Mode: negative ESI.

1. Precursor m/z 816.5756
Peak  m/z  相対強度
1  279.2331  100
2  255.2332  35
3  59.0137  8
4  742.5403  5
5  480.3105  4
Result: phosphatidylcholine; PC 16:0_18:2; C42H80NO8P; [M+CH3COO]-. Chain lengths come from the fragments; sn-positions and double-bond positions are open. Elutes at 546 s. Energy setting: 27.5.
Peaks:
59.0137: C2H3O2-
255.2332: C16H31O2-
279.2331: C18H31O2-
480.3105: C23H47NO7P-
742.5403: C41H77NO8P- (C3H6O2 lost)

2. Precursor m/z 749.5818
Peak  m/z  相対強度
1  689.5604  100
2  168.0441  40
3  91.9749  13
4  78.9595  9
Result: Lipid: SM 34:0;O2 (C39H81N2O6P, [M+HCOO]-). Elutes at 546 s. Energy setting: 27.5.
Peaks:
78.9595: O3P-
168.0441: C4H11NO4P-
689.5604: C38H78N2O6P- (C2H4O2 lost)

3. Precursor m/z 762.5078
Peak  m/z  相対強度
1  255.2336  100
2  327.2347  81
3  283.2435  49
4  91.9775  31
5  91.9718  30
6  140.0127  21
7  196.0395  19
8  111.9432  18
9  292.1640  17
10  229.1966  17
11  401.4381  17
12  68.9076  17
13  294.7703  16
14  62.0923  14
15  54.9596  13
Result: [M-H]- of PE 16:0_22:6, C43H74NO8P (rule-based lipid annotation). Double-bond positions are not determined. Elutes at 547 s. Energy setting: 27.5.
Peaks:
140.0127: C2H7NO4P-
196.0395: C5H11NO5P-
229.1966: C17H25-
255.2336: C16H31O2-
283.2435: C21H31-
327.2347: C22H31O2-

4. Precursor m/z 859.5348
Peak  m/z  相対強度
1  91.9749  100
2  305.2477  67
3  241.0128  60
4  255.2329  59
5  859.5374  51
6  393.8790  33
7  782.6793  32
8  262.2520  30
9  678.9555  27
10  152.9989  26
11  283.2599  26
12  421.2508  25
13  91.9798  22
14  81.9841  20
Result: Fragments are those of a phosphatidylinositol. Mass fits PI 16:0_20:3, C45H81O13P, as [M-H]-. Chain lengths come from the fragments; sn-positions and double-bond positions are open. Elutes at 546 s. Energy setting: 27.5.
Peaks:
241.0128: C6H10O8P-
255.2329: C16H31O2-
305.2477: C20H33O2-
421.2508: C24H38O4P-
859.5374: C45H80O13P- (precursor)

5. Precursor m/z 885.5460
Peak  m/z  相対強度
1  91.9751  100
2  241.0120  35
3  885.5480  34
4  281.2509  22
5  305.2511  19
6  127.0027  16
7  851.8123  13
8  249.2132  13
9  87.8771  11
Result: Fragments are those of a phosphatidylinositol. Mass fits PI 18:1_20:3, C47H83O13P, as [M-H]-. Elutes at 549 s. Energy setting: 27.5.
Peaks:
241.0120: C6H10O8P-
281.2509: C18H33O2-
305.2511: C20H33O2-
885.5480: C47H82O13P- (precursor)

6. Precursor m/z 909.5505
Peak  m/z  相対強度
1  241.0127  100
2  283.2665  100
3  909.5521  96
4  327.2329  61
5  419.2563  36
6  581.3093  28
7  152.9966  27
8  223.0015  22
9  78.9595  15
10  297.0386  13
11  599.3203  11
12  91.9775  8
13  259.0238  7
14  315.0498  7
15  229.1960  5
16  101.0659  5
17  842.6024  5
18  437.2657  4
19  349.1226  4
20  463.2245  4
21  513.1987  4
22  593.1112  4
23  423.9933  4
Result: Head-group and chain ions give phosphatidylinositol: PI 18:0_22:6, C49H83O13P, [M-H]-. Double-bond positions are not determined. Elutes at 552 s. Energy setting: 27.5.
Peaks:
78.9595: O3P-
152.9966: C3H6O5P-
223.0015: C6H8O7P-
229.1960: C17H25-
241.0127: C6H10O8P-
283.2665: C18H35O2-
297.0386: C9H14O9P-
419.2563: C21H40O6P-
581.3093: C27H50O11P-
909.5521: C49H82O13P- (precursor)

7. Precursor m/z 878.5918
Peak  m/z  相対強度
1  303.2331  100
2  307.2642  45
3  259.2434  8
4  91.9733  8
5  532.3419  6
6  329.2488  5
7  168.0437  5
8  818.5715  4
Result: [M+HCOO]- of PC 20:2_20:4, C48H84NO8P (rule-based lipid annotation). Double-bond positions are not determined. Elutes at 555 s. Energy setting: 27.5.
Peaks:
168.0437: C4H11NO4P-
259.2434: C19H31-
303.2331: C20H31O2-
307.2642: C20H35O2-
329.2488: C22H33O2-
532.3419: C27H51NO7P-
818.5715: C47H81NO8P- (C2H4O2 lost)

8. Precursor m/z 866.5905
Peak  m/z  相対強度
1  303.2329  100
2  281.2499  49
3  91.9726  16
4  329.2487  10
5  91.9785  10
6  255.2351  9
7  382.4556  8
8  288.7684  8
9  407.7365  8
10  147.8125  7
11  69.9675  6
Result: Ion formula C48H85NO10P-; adduct and structure open. Likely class: Glycerophospholipids. (p = 0.99). Elutes at 540 s. Energy setting: 27.5.
Peaks:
255.2351: C16H31O2-
281.2499: C18H33O2-
303.2329: C20H31O2-
329.2487: C22H33O2-

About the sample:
Species: Mus musculus
MS platform: Thermo Q Exactive Orbitrap
Sample: medium: control diet; material: blood plasma; treatment: vehicle; sample source: Plasma; chromatography: Reversed phase; Thermo Acclaim C30 (150 x 2.1mm,3um); diet: ctrl
Data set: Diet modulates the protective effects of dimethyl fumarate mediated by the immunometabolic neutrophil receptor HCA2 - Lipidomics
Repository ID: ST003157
